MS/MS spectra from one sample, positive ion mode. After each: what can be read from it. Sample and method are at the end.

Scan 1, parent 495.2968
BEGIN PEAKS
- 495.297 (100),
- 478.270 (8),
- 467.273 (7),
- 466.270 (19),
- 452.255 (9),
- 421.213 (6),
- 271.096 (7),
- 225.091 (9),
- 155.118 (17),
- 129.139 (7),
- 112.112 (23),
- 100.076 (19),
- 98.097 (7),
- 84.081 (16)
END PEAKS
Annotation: Ion C28H39N4O4+, likely [M+H]+ of C28H38N4O4; structure open. Class: Macrolactams. Confidence 0.95. It comes off at 120 s.
Peak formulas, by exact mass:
- 84.081 C5H10N+
- 98.097 C6H12N+
- 100.076 C5H10NO+
- 112.112 C7H14N+
- 129.139 C7H17N2+
- 155.118 C8H15N2O+
- 225.091 C15H13O2+
- 271.096 C16H15O4+
- 421.213 C25H29N2O4+
- 452.255 C26H34N3O4+
- 466.270 C27H36N3O4+
- 478.270 C28H36N3O4+
- 495.297 C28H39N4O4+ precursor
Structure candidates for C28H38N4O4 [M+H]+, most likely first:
- O=C1CC2NCCCNCCCCN(CCCN1)C(=O)CCc1ccc(O)c(c1)Oc1ccc2cc1 (in silico) 0.17
- O=C1CC2NCCCNCCCCN(CCCN1)C(=O)C(Cc1ccc(O)cc1)c1cc2ccc1O (in silico) 0.03
- not listed 0.80

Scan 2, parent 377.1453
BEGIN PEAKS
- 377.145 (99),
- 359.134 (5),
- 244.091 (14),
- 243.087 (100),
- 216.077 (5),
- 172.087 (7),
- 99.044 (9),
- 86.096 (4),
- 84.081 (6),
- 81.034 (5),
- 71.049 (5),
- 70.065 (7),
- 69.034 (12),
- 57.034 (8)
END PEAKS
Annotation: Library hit: Riboflavin; C17H20N4O6; [M+H]+; [nH]1c(=O)nc2n(CC(O)C(O)C(O)CO)c3cc(C)c(C)cc3nc-2c1=O. Stereochemistry is not determined. It comes off at 122 s.
Peak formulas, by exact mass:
- 57.034 C3H5O+
- 69.034 C4H5O+
- 71.049 C4H7O+
- 81.034 C5H5O+
- 99.044 C5H7O2+
- 172.087 C10H10N3+
- 216.077 C11H10N3O2+
- 359.134 C17H19N4O5+
- 377.145 C17H21N4O6+ precursor

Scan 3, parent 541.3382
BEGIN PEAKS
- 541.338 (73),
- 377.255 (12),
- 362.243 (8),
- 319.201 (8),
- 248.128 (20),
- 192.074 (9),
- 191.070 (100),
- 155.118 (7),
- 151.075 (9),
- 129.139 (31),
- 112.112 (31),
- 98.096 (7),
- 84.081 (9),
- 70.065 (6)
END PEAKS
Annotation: Ion C30H45N4O5+, likely [M+H]+ of C30H44N4O5; structure open. Confidence 0.90. It comes off at 122 s.
Peak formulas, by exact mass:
- 70.065 C4H8N+
- 84.081 C5H10N+
- 98.096 C6H12N+
- 112.112 C7H14N+
- 129.139 C7H17N2+
- 151.075 C9H11O2+
- 155.118 C8H15N2O+
- 191.070 C11H11O3+
- 248.128 C14H18NO3+
- 319.201 C18H27N2O3+
- 362.243 C20H32N3O3+
- 377.255 C20H33N4O3+
- 541.338 C30H45N4O5+ precursor

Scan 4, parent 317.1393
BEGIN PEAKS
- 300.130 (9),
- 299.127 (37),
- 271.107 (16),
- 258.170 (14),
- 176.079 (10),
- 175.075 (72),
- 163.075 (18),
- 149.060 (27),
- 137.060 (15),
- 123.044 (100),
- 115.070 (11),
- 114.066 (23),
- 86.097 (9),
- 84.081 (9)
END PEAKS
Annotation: The ion is C18H21O5+. Confidence 1.00. It comes off at 122 s.
Peak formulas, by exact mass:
- 123.044 C7H7O2+
- 137.060 C8H9O2+
- 149.060 C9H9O2+
- 163.075 C10H11O2+
- 175.075 C11H11O2+
- 299.127 C18H19O4+

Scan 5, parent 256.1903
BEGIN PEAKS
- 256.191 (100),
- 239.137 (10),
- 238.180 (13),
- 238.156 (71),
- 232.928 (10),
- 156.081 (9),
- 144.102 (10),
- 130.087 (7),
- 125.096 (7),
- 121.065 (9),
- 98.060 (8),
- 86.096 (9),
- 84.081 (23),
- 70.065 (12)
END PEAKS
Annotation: Tentative composition C14H26NO3+. Confidence 0.78. It comes off at 125 s.
Peak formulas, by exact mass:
- 70.065 C4H8N+
- 84.081 C5H10N+
- 86.096 C5H12N+
- 98.060 C5H8NO+
- 121.065 C8H9O+
- 125.096 C8H13O+
- 130.087 C6H12NO2+
- 144.102 C7H14NO2+
- 238.156 C14H22O3+•
- 238.180 C14H24NO2+
- 256.191 C14H26NO3+ precursor

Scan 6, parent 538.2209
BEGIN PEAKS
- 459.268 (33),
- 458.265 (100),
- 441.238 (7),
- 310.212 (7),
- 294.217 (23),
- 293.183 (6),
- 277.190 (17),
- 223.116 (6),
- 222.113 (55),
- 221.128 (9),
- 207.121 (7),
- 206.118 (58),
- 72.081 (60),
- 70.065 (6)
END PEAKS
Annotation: Ion C25H36N3O8S+, likely [M+H]+ of C25H35N3O8S; structure open. Confidence 0.93. It comes off at 126 s.
Peak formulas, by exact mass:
- 70.065 C4H8N+
- 72.081 C4H10N+
- 206.118 C12H16NO2+
- 221.128 C12H17N2O2+
- 222.113 C12H16NO3+
- 277.190 C16H25N2O2+
- 294.217 C16H28N3O2+
- 310.212 C16H28N3O3+
- 441.238 C25H33N2O5+
- 458.265 C25H36N3O5+

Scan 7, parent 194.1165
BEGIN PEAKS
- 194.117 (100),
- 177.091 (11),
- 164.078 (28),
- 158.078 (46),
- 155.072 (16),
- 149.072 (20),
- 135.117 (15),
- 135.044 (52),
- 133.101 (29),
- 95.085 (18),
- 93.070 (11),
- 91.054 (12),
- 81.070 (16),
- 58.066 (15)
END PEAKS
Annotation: The ion is C11H16NO2+. Confidence 0.99. It comes off at 127 s.
Peak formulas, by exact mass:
- 58.066 C3H8N+
- 81.070 C6H9+
- 91.054 C7H7+
- 93.070 C7H9+
- 95.085 C7H11+
- 135.044 C8H7O2+
- 135.117 C10H15+
- 177.091 C11H13O2+
- 194.117 C11H16NO2+ precursor

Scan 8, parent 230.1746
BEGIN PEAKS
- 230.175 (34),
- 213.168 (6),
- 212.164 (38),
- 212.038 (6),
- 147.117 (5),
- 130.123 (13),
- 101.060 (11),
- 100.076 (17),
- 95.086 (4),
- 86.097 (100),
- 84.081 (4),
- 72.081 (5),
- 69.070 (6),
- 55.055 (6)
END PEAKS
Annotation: The ion is C12H24NO3+. Confidence 0.99. It comes off at 128 s.
Peak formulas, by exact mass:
- 55.055 C4H7+
- 69.070 C5H9+
- 72.081 C4H10N+
- 86.097 C5H12N+
- 95.086 C7H11+
- 100.076 C5H10NO+
- 101.060 C5H9O2+
- 130.123 C7H16NO+
- 147.117 C11H15+
- 212.164 C12H22NO2+
- 230.175 C12H24NO3+ precursor

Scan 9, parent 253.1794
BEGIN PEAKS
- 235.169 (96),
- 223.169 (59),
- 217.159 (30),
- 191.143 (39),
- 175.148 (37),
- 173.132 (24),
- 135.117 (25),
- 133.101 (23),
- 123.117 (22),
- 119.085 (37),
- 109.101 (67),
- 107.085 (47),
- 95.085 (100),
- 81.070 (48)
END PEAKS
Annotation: The ion is C15H25O3+. Confidence 1.00. It comes off at 128 s.
Peak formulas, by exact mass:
- 81.070 C6H9+
- 95.085 C7H11+
- 107.085 C8H11+
- 109.101 C8H13+
- 119.085 C9H11+
- 123.117 C9H15+
- 135.117 C10H15+
- 173.132 C13H17+
- 175.148 C13H19+
- 191.143 C13H19O+
- 217.159 C15H21O+
- 223.169 C14H23O2+
- 235.169 C15H23O2+

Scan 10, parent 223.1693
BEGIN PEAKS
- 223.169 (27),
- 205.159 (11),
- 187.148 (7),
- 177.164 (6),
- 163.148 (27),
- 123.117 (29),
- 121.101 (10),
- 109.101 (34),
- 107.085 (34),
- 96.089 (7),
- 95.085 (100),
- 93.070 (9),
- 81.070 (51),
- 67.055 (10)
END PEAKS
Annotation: The ion is C14H23O2+. Confidence 1.00. It comes off at 129 s.
Peak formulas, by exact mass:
- 67.055 C5H7+
- 81.070 C6H9+
- 93.070 C7H9+
- 95.085 C7H11+
- 107.085 C8H11+
- 109.101 C8H13+
- 123.117 C9H15+
- 163.148 C12H19+
- 177.164 C13H21+
- 187.148 C14H19+
- 205.159 C14H21O+
- 223.169 C14H23O2+ precursor

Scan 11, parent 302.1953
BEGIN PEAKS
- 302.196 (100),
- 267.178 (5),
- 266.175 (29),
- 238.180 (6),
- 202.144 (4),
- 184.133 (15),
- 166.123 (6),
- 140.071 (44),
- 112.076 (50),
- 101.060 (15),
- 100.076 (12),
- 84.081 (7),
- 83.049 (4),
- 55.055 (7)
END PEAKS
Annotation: Ion C15H28NO5+, likely [M+H]+ of C15H27NO5; structure open. Confidence 0.91. It comes off at 129 s.
Peak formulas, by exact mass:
- 55.055 C4H7+
- 83.049 C5H7O+
- 84.081 C5H10N+
- 100.076 C5H10NO+
- 101.060 C5H9O2+
- 112.076 C6H10NO+
- 140.071 C7H10NO2+
- 166.123 C10H16NO+
- 184.133 C10H18NO2+
- 202.144 C10H20NO3+
- 238.180 C14H24NO2+
- 266.175 C15H24NO3+
- 302.196 C15H28NO5+ precursor

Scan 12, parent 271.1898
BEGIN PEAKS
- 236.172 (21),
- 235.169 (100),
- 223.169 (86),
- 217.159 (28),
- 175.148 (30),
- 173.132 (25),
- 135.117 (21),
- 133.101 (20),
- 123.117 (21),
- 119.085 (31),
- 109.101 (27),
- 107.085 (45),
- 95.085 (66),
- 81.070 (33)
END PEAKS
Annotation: Ion C15H27O4+, likely [M+H]+ of C15H26O4; structure open. Confidence 0.91. It comes off at 129 s.
Peak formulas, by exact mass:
- 81.070 C6H9+
- 95.085 C7H11+
- 107.085 C8H11+
- 109.101 C8H13+
- 119.085 C9H11+
- 123.117 C9H15+
- 135.117 C10H15+
- 173.132 C13H17+
- 175.148 C13H19+
- 217.159 C15H21O+
- 223.169 C14H23O2+
- 235.169 C15H23O2+
Structure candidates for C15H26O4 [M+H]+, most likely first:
- CC1CCC2C(C)(C)CC(C)(CO)C2(O)C1C(=O)O 0.05
- CC1(CO)C(O)CCC2(C)C1CCCC21OCCO1 0.05
- not listed 0.90

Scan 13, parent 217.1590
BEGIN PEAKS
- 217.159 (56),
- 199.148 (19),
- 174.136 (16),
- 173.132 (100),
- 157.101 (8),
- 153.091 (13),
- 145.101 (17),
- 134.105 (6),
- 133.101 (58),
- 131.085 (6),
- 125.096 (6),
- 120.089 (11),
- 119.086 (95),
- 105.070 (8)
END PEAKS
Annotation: The ion is C15H21O+. Confidence 1.00. It comes off at 129 s.
Peak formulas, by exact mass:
- 105.070 C8H9+
- 119.086 C9H11+
- 125.096 C8H13O+
- 131.085 C10H11+
- 145.101 C11H13+
- 157.101 C12H13+
- 173.132 C13H17+
- 199.148 C15H19+
- 217.159 C15H21O+ precursor

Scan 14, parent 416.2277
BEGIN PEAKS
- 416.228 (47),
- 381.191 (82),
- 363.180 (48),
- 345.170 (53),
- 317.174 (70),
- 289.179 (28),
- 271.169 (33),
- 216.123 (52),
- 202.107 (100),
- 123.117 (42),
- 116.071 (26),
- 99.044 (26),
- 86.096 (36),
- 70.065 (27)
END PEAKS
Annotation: The ion is C20H34NO8+. Confidence 0.99. It comes off at 130 s.
Peak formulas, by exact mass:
- 99.044 C5H7O2+
- 123.117 C9H15+
- 202.107 C9H16NO4+
- 216.123 C10H18NO4+
- 271.169 C18H23O2+
- 289.179 C18H25O3+
- 317.174 C19H25O4+
- 345.170 C20H25O5+
- 363.180 C20H27O6+
- 381.191 C20H29O7+
- 416.228 C20H34NO8+ precursor

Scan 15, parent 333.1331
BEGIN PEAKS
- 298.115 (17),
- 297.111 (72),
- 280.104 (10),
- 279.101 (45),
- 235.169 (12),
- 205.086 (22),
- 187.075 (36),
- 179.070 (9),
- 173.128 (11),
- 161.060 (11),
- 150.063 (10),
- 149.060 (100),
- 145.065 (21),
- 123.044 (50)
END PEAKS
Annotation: The ion is C18H21O6+. Confidence 1.00. It comes off at 130 s.
Peak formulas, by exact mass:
- 123.044 C7H7O2+
- 145.065 C10H9O+
- 149.060 C9H9O2+
- 161.060 C10H9O2+
- 179.070 C10H11O3+
- 187.075 C12H11O2+
- 205.086 C12H13O3+
- 279.101 C18H15O3+
- 297.111 C18H17O4+

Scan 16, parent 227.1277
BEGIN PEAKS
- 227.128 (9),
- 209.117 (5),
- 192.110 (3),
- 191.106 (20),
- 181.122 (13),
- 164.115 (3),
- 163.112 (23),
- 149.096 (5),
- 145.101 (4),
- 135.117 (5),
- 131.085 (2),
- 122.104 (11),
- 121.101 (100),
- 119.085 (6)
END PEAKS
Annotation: The ion is C12H19O4+. Confidence 1.00. It comes off at 131 s.
Peak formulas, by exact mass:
- 119.085 C9H11+
- 135.117 C10H15+
- 149.096 C10H13O+
- 163.112 C11H15O+
- 181.122 C11H17O2+
- 191.106 C12H15O2+
- 209.117 C12H17O3+
- 227.128 C12H19O4+ precursor

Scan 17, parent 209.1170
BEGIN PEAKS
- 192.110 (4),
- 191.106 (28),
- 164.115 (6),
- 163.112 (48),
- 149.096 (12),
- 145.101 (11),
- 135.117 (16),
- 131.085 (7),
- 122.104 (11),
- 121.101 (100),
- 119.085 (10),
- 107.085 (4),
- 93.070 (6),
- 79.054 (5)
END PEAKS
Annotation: The ion is C12H17O3+. Confidence 1.00. It comes off at 131 s.
Peak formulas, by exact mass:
- 79.054 C6H7+
- 93.070 C7H9+
- 119.085 C9H11+
- 131.085 C10H11+
- 135.117 C10H15+
- 145.101 C11H13+
- 149.096 C10H13O+
- 163.112 C11H15O+
- 191.106 C12H15O2+

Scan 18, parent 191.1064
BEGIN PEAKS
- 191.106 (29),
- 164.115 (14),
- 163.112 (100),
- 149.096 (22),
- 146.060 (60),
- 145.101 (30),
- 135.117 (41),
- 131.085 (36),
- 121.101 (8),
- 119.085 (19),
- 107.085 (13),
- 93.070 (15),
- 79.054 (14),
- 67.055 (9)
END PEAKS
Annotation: The ion is C12H15O2+. Confidence 0.99. It comes off at 132 s.
Peak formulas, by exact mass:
- 67.055 C5H7+
- 79.054 C6H7+
- 93.070 C7H9+
- 107.085 C8H11+
- 119.085 C9H11+
- 131.085 C10H11+
- 135.117 C10H15+
- 145.101 C11H13+
- 149.096 C10H13O+
- 163.112 C11H15O+
- 191.106 C12H15O2+ precursor

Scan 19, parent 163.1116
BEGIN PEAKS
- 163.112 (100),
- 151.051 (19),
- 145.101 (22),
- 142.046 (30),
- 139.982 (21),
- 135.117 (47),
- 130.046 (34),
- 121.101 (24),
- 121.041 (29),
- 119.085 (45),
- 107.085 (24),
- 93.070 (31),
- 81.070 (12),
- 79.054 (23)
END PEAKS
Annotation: The ion is C11H15O+. Confidence 1.00. It comes off at 132 s.
Peak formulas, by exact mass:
- 79.054 C6H7+
- 81.070 C6H9+
- 93.070 C7H9+
- 107.085 C8H11+
- 119.085 C9H11+
- 135.117 C10H15+
- 145.101 C11H13+
- 163.112 C11H15O+ precursor

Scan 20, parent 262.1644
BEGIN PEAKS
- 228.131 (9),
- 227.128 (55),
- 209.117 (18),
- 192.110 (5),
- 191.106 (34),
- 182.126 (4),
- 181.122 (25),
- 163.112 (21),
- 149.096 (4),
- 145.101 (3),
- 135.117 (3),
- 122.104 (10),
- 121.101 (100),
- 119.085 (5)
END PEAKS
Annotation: The ion is C12H24NO5+. Confidence 1.00. It comes off at 132 s.
Peak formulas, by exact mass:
- 119.085 C9H11+
- 163.112 C11H15O+
- 181.122 C11H17O2+
- 191.106 C12H15O2+
- 209.117 C12H17O3+
- 227.128 C12H19O4+

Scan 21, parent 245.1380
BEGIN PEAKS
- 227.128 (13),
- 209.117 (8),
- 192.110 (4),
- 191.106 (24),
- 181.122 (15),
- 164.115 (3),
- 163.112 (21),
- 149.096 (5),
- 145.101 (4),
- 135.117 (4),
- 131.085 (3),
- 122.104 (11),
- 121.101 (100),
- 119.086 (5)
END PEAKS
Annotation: Ion C12H21O5+, likely [M+H]+ of C12H20O5; structure open. Confidence 0.99. It comes off at 132 s.
Peak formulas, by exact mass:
- 119.086 C9H11+
- 135.117 C10H15+
- 149.096 C10H13O+
- 163.112 C11H15O+
- 181.122 C11H17O2+
- 191.106 C12H15O2+
- 209.117 C12H17O3+
- 227.128 C12H19O4+

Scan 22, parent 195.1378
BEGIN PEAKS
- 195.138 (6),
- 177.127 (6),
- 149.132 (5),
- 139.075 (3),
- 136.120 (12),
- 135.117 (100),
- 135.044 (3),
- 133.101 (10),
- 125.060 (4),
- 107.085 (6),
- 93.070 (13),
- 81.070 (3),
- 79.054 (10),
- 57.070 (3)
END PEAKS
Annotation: The ion is C12H19O2+. Confidence 1.00. It comes off at 133 s.
Peak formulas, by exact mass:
- 79.054 C6H7+
- 93.070 C7H9+
- 107.085 C8H11+
- 125.060 C7H9O2+
- 135.117 C10H15+
- 149.132 C11H17+
- 177.127 C12H17O+
- 195.138 C12H19O2+ precursor

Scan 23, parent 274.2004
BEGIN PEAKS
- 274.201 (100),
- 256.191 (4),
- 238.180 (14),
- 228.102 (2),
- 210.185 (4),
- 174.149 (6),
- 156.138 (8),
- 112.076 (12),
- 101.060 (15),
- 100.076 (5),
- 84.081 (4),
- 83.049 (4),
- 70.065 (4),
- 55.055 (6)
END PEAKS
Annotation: Ion C14H28NO4+, likely [M+H]+ of C14H27NO4; structure open. Confidence 0.97. It comes off at 133 s.
Peak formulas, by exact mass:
- 55.055 C4H7+
- 70.065 C4H8N+
- 83.049 C5H7O+
- 84.081 C5H10N+
- 100.076 C5H10NO+
- 101.060 C5H9O2+
- 112.076 C6H10NO+
- 156.138 C9H18NO+
- 174.149 C9H20NO2+
- 210.185 C13H24NO+
- 238.180 C14H24NO2+
- 256.191 C14H26NO3+
- 274.201 C14H28NO4+ precursor
Structure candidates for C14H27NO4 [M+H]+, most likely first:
- O=C(O)CCCCCCCCNCCCCC(=O)O (in silico) 0.16
- not listed 0.84

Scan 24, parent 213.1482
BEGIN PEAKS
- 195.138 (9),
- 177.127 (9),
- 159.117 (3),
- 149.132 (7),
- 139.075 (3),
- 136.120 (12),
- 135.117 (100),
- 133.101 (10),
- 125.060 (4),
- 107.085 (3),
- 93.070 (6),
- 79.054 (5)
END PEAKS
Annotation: The ion is C12H21O3+. Confidence 1.00. It comes off at 133 s.
Peak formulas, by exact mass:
- 79.054 C6H7+
- 93.070 C7H9+
- 125.060 C7H9O2+
- 135.117 C10H15+
- 149.132 C11H17+
- 177.127 C12H17O+
- 195.138 C12H19O2+

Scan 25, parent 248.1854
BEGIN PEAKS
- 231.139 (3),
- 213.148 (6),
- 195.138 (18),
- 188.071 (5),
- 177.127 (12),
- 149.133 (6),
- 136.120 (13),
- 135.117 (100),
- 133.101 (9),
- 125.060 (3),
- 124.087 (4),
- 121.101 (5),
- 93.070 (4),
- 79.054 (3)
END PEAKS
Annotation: Ion C12H26NO4+, likely [M+NH4]+ of C12H22O4; structure open. Confidence 0.99. It comes off at 134 s.
Peak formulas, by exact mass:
- 135.117 C10H15+
- 149.133 C11H17+
- 177.127 C12H17O+
- 195.138 C12H19O2+
- 213.148 C12H21O3+

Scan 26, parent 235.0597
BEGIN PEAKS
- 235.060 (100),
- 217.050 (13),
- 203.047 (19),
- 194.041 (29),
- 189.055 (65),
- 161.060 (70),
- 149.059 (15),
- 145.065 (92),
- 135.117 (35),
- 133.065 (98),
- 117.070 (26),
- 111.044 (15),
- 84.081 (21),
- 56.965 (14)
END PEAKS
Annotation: Best formula C12H10O5 as [M+H]+; not identified further. It comes off at 135 s.
Peak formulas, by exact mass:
- 111.044 C6H7O2+
- 117.070 C9H9+
- 133.065 C9H9O+
- 145.065 C10H9O+
- 149.059 C9H9O2+
- 161.060 C10H9O2+
- 189.055 C11H9O3+
- 217.050 C12H9O4+
- 235.060 C12H11O5+ precursor

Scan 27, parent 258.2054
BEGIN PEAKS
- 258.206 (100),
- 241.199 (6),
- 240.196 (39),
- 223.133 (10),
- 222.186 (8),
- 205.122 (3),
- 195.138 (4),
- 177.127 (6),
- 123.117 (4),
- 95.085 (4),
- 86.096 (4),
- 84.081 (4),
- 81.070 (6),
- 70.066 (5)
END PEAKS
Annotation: Tentative composition C14H28NO3+. Confidence 0.82. It comes off at 135 s.
Peak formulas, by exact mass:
- 70.066 C4H8N+
- 81.070 C6H9+
- 84.081 C5H10N+
- 86.096 C5H12N+
- 95.085 C7H11+
- 123.117 C9H15+
- 177.127 C12H17O+
- 195.138 C12H19O2+
- 222.186 C14H24NO+
- 240.196 C14H26NO2+
- 258.206 C14H28NO3+ precursor

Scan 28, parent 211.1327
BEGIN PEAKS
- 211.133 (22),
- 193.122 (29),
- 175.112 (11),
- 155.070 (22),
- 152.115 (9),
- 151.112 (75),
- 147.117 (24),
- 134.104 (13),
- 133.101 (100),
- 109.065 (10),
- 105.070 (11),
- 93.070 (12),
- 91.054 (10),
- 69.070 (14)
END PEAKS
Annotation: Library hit: Jasmonic acid; C12H18O3; [M+H]+; CCC=CCC1C(=O)CCC1CC(=O)O. It comes off at 136 s.
Peak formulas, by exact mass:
- 69.070 C5H9+ (piece *CC=CCC)
- 91.054 C7H7+
- 93.070 C7H9+
- 105.070 C8H9+
- 109.065 C7H9O+
- 147.117 C11H15+
- 151.112 C10H15O+ (piece *C1CCC(=O)C1CC=CCC)
- 155.070 C8H11O3+ (piece *CC1C(=O)CCC1CC(=O)O)
- 175.112 C12H15O+
- 193.122 C12H17O2+
- 211.133 C12H19O3+ precursor

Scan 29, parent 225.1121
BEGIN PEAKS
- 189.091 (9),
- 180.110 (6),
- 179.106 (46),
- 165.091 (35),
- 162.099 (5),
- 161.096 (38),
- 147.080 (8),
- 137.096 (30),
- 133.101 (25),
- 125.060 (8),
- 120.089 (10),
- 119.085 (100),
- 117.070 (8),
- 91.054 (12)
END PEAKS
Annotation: The ion is C12H17O4+. Confidence 1.00. It comes off at 136 s.
Peak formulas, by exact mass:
- 91.054 C7H7+
- 117.070 C9H9+
- 119.085 C9H11+
- 125.060 C7H9O2+
- 137.096 C9H13O+
- 147.080 C10H11O+
- 161.096 C11H13O+
- 165.091 C10H13O2+
- 179.106 C11H15O2+
- 189.091 C12H13O2+

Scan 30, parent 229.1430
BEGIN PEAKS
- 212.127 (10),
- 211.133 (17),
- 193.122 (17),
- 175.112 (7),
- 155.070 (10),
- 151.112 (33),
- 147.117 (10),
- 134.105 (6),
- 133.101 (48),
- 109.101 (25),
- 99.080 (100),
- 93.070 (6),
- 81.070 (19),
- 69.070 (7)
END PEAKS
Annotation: Ion C12H21O4+, likely [M+H]+ of C12H20O4; structure open. Confidence 0.97. It comes off at 137 s.
Peak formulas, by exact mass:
- 69.070 C5H9+
- 81.070 C6H9+
- 93.070 C7H9+
- 99.080 C6H11O+
- 109.101 C8H13+
- 147.117 C11H15+
- 151.112 C10H15O+
- 155.070 C8H11O3+
- 175.112 C12H15O+
- 193.122 C12H17O2+
- 211.133 C12H19O3+

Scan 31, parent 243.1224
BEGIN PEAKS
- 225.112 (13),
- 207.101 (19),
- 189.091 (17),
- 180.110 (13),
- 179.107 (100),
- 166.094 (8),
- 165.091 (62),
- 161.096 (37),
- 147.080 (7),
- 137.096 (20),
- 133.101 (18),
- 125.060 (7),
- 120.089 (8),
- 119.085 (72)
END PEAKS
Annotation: The ion is C12H19O5+. Confidence 1.00. It comes off at 137 s.
Peak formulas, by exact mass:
- 119.085 C9H11+
- 125.060 C7H9O2+
- 137.096 C9H13O+
- 147.080 C10H11O+
- 161.096 C11H13O+
- 165.091 C10H13O2+
- 179.107 C11H15O2+
- 189.091 C12H13O2+
- 207.101 C12H15O3+
- 225.112 C12H17O4+

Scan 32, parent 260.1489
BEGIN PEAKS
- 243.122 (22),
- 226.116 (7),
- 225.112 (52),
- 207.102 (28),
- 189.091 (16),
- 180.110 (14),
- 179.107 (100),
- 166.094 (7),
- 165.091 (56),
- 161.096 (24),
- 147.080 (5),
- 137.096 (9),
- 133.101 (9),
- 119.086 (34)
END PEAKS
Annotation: Ion C12H22NO5+, likely [M+NH4]+ of C12H18O5; structure open. Confidence 0.98. It comes off at 138 s.
Peak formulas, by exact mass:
- 119.086 C9H11+
- 137.096 C9H13O+
- 147.080 C10H11O+
- 161.096 C11H13O+
- 165.091 C10H13O2+
- 179.107 C11H15O2+
- 189.091 C12H13O2+
- 207.102 C12H15O3+
- 225.112 C12H17O4+
- 243.122 C12H19O5+

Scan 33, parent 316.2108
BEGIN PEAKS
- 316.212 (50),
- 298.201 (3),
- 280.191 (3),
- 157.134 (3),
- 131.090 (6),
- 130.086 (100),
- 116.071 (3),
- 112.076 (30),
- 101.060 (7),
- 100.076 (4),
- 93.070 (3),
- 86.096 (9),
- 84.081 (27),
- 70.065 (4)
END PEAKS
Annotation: Tentative composition C16H30NO5+. Confidence 0.82. It comes off at 141 s.
Peak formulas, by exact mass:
- 70.065 C4H8N+
- 84.081 C5H10N+
- 86.096 C5H12N+
- 100.076 C5H10NO+
- 101.060 C5H9O2+
- 112.076 C6H10NO+
- 130.086 C6H12NO2+
- 316.212 C16H30NO5+ precursor

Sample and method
Organism or sample type: Mus musculus
MS platform: Q Exactive
Study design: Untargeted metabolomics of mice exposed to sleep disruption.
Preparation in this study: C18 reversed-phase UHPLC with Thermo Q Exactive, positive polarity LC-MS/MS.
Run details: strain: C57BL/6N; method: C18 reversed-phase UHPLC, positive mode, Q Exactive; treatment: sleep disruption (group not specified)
Title: ONR MouseStudy
